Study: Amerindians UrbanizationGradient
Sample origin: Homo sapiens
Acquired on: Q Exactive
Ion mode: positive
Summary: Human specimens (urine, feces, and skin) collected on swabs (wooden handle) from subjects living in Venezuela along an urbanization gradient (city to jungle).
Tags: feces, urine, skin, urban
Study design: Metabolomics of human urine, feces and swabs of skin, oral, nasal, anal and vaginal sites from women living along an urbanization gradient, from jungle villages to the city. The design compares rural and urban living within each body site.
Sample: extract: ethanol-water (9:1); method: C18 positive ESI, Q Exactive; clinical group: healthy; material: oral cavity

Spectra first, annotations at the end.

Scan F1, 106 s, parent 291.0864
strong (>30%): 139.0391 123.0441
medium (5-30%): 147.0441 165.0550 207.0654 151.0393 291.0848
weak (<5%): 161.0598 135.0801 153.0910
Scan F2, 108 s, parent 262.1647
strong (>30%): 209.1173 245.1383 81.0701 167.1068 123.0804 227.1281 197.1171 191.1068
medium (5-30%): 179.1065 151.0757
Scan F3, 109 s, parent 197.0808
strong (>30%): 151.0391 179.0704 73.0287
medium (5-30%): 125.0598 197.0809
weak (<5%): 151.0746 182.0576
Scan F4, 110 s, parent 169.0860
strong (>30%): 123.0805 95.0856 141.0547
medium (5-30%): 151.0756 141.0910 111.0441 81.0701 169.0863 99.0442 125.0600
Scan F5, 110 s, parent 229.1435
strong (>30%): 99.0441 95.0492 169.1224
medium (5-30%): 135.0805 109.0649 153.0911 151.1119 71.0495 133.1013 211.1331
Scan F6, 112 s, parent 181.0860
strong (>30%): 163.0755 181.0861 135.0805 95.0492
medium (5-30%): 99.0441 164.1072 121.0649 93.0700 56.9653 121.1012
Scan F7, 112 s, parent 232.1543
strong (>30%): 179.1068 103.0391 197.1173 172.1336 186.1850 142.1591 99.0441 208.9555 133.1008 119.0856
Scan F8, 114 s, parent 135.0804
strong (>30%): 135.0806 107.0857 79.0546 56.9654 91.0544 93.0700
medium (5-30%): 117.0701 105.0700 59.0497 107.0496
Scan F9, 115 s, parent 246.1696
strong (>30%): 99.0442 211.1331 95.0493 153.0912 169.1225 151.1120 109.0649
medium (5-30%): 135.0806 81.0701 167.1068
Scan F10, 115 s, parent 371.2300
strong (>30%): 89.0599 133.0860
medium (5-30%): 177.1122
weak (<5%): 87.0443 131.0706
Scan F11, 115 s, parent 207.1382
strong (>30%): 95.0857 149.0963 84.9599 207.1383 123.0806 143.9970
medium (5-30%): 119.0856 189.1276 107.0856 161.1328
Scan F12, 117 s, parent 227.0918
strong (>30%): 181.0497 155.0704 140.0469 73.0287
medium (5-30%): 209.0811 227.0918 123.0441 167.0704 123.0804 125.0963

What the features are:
F1 (291.0864): Putatively epicatechin (C15H14O6, [M+H]+): Oc1cc(O)c2c(c1)OC(c1ccc(O)c(O)c1)C(O)C2 Ambiguous: 3`,4,4`,5,7-Pentahydroxyflavan (Oc1cc(O)c2c(c1)OC(c1ccc(O)c(O)c1)CC2O) fits too. (Flavonoids).
Annotated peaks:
123.0441: C7H7O2+
139.0391: C7H7O3+
147.0441: C9H7O2+
151.0393: C8H7O3+
161.0598: C10H9O2+
165.0550: C9H9O3+
207.0654: C11H11O4+ loss of C4H4O2
291.0848: C15H15O6+ (precursor)
F2 (262.1647): Composition C12H24NO5+; not identified further. Estimated probability 1.00.
Annotated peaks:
81.0701: C6H9+
123.0804: C8H11O+
151.0757: C9H11O2+
167.1068: C10H15O2+ loss of C2H9NO3
179.1065: C11H15O2+ loss of CH9NO3
191.1068: C12H15O2+ loss of H9NO3
197.1171: C11H17O3+ loss of CH7NO2
209.1173: C12H17O3+ loss of 2 H2O + NH3
227.1281: C12H19O4+ loss of H2O + NH3
245.1383: C12H21O5+ loss of NH3
F3 (197.0808): Composition C10H13O4+; not identified further. Likely class: Organooxygen compounds. Estimated probability 1.00.
Annotated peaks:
73.0287: C3H5O2+
125.0598: C7H9O2+ loss of C3H4O2
151.0391: C8H7O3+ loss of C2H6O
151.0746: C9H11O2+ loss of CH2O2
179.0704: C10H11O3+ loss of H2O
197.0809: C10H13O4+ (precursor)
F4 (169.0860): Composition C9H13O3+; not identified further. Estimated probability 1.00.
Annotated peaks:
81.0701: C6H9+ loss of C3H4O3
95.0856: C7H11+ loss of C2H2O3
99.0442: C5H7O2+ loss of C4H6O
111.0441: C6H7O2+ loss of C3H6O
123.0805: C8H11O+ loss of CH2O2
125.0600: C7H9O2+ loss of C2H4O
141.0547: C7H9O3+ loss of C2H4
141.0910: C8H13O2+ loss of CO
151.0756: C9H11O2+ loss of H2O
169.0863: C9H13O3+ (precursor)
F5 (229.1435): Likely formula C12H20O4 ([M+H]+, ion C12H21O4+).
Annotated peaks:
71.0495: C4H7O+
95.0492: C6H7O+
99.0441: C5H7O2+
109.0649: C7H9O+
135.0805: C9H11O+ loss of C3H10O3
151.1119: C10H15O+ loss of C2H6O3
153.0911: C9H13O2+ loss of C3H8O2
169.1224: C10H17O2+ loss of C2H4O2
211.1331: C12H19O3+ loss of H2O
F6 (181.0860): Composition C10H13O3+; not identified further. Estimated probability 1.00.
Annotated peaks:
93.0700: C7H9+ loss of C3H4O3
95.0492: C6H7O+ loss of C4H6O2
99.0441: C5H7O2+ loss of C5H6O
121.0649: C8H9O+ loss of C2H4O2
135.0805: C9H11O+ loss of CH2O2
163.0755: C10H11O2+ loss of H2O
181.0861: C10H13O3+ (precursor)
F7 (232.1543): Composition C11H22NO4+; not identified further. Estimated probability 1.00.
Annotated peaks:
99.0441: C5H7O2+
103.0391: C4H7O3+
119.0856: C9H11+
172.1336: C9H18NO2+ loss of C2H4O2
179.1068: C11H15O2+ loss of 2 H2O + NH3
197.1173: C11H17O3+ loss of H2O + NH3
F8 (135.0804): Composition C9H11O+; not identified further.
Annotated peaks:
59.0497: C3H7O+ loss of C6H4
79.0546: C6H7+ loss of C3H4O
91.0544: C7H7+ loss of C2H4O
93.0700: C7H9+ loss of C2H2O
105.0700: C8H9+ loss of CH2O
107.0496: C7H7O+ loss of C2H4
107.0857: C8H11+ loss of CO
117.0701: C9H9+ loss of H2O
135.0806: C9H11O+ (precursor)
F9 (246.1696): Composition C12H24NO4+; not identified further. Estimated probability 1.00.
Annotated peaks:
81.0701: C6H9+
95.0493: C6H7O+
99.0442: C5H7O2+
109.0649: C7H9O+
135.0806: C9H11O+
151.1120: C10H15O+ loss of C2H9NO3
153.0912: C9H13O2+ loss of C3H11NO2
167.1068: C10H15O2+ loss of C2H9NO2
169.1225: C10H17O2+ loss of C2H7NO2
211.1331: C12H19O3+ loss of H2O + NH3
F10 (371.2300): Best structure, with high confidence: Octaethylene glycol, OCCOCCOCCOCCOCCOCCOCCOCCO (C16H34O9, [M+H]+). Likely class: Organooxygen compounds.
Chance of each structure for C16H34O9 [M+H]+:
Octaethylene glycol, OCCOCCOCCOCCOCCOCCOCCOCCO (0.92)
none of these (0.08)
Annotated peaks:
87.0443: C4H7O2+
89.0599: C4H9O2+
177.1122: C8H17O4+
F11 (207.1382): Composition C13H19O2+; not identified further. Estimated probability 1.00.
Chance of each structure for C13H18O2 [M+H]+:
4-Oxo-b-ionone, CC(=O)C=CC1=C(C)C(=O)CCC1(C)C (0.08)
3,5,5-trimethyl-4-[(E)-3-oxobut-1-enyl]cyclohex-2-en-1-one, CC(=O)C=CC1C(C)=CC(=O)CC1(C)C (0.05)
none of these (0.87)
Annotated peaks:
95.0857: C7H11+
107.0856: C8H11+
119.0856: C9H11+ loss of C4H8O2
123.0806: C8H11O+ loss of C5H8O
149.0963: C10H13O+ loss of C3H6O
161.1328: C12H17+ loss of CH2O2
189.1276: C13H17O+ loss of H2O
207.1383: C13H19O2+ (precursor)
F12 (227.0918): Likely formula C11H14O5 ([M+H]+, ion C11H15O5+). Likely class: Organooxygen compounds. Estimated probability 0.99.
Chance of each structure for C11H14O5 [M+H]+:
COc1cc(C(=O)CCO)cc(OC)c1O (0.44)
COc1cc(C(=O)CCO)cc(CO)c1O (0.03)
none of these (0.53)
Annotated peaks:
73.0287: C3H5O2+
123.0441: C7H7O2+
123.0804: C8H11O+
125.0963: C8H13O+
140.0469: C7H8O3+•
155.0704: C8H11O3+ loss of C3H4O2
167.0704: C9H11O3+ loss of C2H4O2
181.0497: C9H9O4+ loss of C2H6O
209.0811: C11H13O4+ loss of H2O
227.0918: C11H15O5+ (precursor)
